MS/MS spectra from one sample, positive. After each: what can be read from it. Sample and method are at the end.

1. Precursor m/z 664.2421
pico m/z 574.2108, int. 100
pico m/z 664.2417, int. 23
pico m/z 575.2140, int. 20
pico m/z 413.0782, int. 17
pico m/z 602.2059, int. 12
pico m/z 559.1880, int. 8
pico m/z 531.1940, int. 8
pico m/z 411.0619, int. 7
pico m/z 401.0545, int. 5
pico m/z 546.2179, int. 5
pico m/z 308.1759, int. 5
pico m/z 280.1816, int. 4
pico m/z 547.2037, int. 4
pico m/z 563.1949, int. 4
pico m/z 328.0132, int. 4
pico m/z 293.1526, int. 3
No annotation. Observed at 314 s.

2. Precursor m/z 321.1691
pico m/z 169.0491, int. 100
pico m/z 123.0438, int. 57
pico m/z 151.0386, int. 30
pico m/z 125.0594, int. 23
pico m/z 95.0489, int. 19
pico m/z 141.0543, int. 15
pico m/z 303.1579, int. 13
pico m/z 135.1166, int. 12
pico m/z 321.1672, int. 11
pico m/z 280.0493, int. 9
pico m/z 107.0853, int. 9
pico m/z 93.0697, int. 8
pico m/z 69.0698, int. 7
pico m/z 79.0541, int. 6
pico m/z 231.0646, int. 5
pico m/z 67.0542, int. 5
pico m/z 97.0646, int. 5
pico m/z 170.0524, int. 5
Ion C18H25O5+, likely [M+H]+ of C18H24O5; structure open. Observed at 314 s.
Annotated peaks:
  321.1672: C18H25O5+ precursor
  303.1579: C18H23O4+ (loss of H2O)
  169.0491: C8H9O4+
  151.0386: C8H7O3+
  141.0543: C7H9O3+
  135.1166: C10H15+
  125.0594: C7H9O2+
  123.0438: C7H7O2+
  107.0853: C8H11+
  97.0646: C6H9O+
  95.0489: C6H7O+
  93.0697: C7H9+
  79.0541: C6H7+
  69.0698: C5H9+
  67.0542: C5H7+

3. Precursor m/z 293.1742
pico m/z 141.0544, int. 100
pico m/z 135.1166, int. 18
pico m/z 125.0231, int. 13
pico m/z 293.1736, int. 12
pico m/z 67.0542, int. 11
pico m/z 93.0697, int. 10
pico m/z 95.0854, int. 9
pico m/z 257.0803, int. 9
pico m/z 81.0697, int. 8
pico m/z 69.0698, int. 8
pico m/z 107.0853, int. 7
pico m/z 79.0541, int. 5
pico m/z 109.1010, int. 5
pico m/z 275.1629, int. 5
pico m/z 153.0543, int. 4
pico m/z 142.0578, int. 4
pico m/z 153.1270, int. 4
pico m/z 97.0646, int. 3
The ion is C17H25O4+. Observed at 317 s.
Annotated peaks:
  293.1736: C17H25O4+ precursor
  275.1629: C17H23O3+ (loss of H2O)
  153.0543: C8H9O3+
  141.0544: C7H9O3+
  135.1166: C10H15+
  125.0231: C6H5O3+
  109.1010: C8H13+
  107.0853: C8H11+
  95.0854: C7H11+
  93.0697: C7H9+
  81.0697: C6H9+
  79.0541: C6H7+
  69.0698: C5H9+
  67.0542: C5H7+

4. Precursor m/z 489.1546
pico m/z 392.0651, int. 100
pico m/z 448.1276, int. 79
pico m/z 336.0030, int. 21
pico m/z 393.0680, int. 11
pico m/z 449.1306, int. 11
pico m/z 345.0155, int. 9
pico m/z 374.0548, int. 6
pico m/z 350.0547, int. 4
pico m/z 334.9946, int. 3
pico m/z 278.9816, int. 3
Not annotated. Observed at 315 s.

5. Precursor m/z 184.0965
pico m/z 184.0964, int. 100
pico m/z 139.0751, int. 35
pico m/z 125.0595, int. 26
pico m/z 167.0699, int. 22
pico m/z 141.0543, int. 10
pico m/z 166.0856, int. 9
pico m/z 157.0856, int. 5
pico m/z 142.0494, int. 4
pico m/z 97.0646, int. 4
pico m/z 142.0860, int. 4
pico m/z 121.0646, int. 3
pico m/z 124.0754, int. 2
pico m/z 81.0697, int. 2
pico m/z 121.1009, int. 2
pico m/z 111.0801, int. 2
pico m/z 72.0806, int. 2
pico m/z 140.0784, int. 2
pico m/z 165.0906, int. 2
The ion is C9H14NO3+. Observed at 313 s.
Annotated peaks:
  184.0964: C9H14NO3+ precursor
  167.0699: C9H11O3+ (loss of NH3)
  166.0856: C9H12NO2+ (loss of H2O)
  157.0856: C8H13O3+ (loss of HCN)
  142.0860: C7H12NO2+ (loss of C2H2O)
  142.0494: C6H8NO3+ (loss of C3H6)
  141.0543: C7H9O3+ (loss of C2H5N)
  139.0751: C8H11O2+ (loss of CH3NO)
  125.0595: C7H9O2+ (loss of C2H5NO)
  124.0754: C7H10NO+ (loss of C2H4O2)
  121.0646: C8H9O+ (loss of CH5NO2)
  111.0801: C7H11O+ (loss of C2H3NO2)
  97.0646: C6H9O+ (loss of C3H5NO2)
  81.0697: C6H9+
  72.0806: C4H10N+

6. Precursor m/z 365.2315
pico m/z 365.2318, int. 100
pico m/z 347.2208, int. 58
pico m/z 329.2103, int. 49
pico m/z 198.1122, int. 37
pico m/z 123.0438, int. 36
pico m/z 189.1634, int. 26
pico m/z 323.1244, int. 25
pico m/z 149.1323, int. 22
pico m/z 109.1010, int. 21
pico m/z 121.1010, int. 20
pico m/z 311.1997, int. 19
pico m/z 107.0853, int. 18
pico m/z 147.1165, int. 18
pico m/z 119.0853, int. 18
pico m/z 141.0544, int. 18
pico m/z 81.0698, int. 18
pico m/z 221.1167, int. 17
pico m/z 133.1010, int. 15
Ion C21H33O5+, likely [M+H]+ of C21H32O5; structure open. Observed at 317 s.
Annotated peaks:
  365.2318: C21H33O5+ precursor
  347.2208: C21H31O4+ (loss of H2O)
  329.2103: C21H29O3+ (loss of 2 H2O)
  311.1997: C21H27O2+ (loss of 3 H2O)
  221.1167: C13H17O3+
  189.1634: C14H21+
  149.1323: C11H17+
  147.1165: C11H15+
  141.0544: C7H9O3+
  133.1010: C10H13+
  123.0438: C7H7O2+
  121.1010: C9H13+
  119.0853: C9H11+
  109.1010: C8H13+
  107.0853: C8H11+
  81.0698: C6H9+

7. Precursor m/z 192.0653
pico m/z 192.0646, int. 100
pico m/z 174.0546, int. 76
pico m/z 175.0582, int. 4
The ion is C10H10NO3+. Observed at 316 s.
Annotated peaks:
  192.0646: C10H10NO3+ precursor
  174.0546: C10H8NO2+ (loss of H2O)

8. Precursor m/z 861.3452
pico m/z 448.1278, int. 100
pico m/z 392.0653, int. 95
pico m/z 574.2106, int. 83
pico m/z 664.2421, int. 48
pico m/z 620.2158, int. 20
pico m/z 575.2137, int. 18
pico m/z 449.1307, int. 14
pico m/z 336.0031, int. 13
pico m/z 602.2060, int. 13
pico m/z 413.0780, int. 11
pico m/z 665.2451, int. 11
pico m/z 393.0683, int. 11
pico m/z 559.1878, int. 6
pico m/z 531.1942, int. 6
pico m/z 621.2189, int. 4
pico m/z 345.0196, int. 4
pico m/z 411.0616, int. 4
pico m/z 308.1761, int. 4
Not annotated. Observed at 312 s.

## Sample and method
Organism: Alternaria
Instrument: Q Exactive
Study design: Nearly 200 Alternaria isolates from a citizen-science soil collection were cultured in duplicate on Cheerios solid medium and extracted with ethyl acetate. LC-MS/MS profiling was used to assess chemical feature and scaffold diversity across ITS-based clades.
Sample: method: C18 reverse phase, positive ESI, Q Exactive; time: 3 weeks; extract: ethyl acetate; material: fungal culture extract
Study: Chemical and Genetic Fungal Diversity
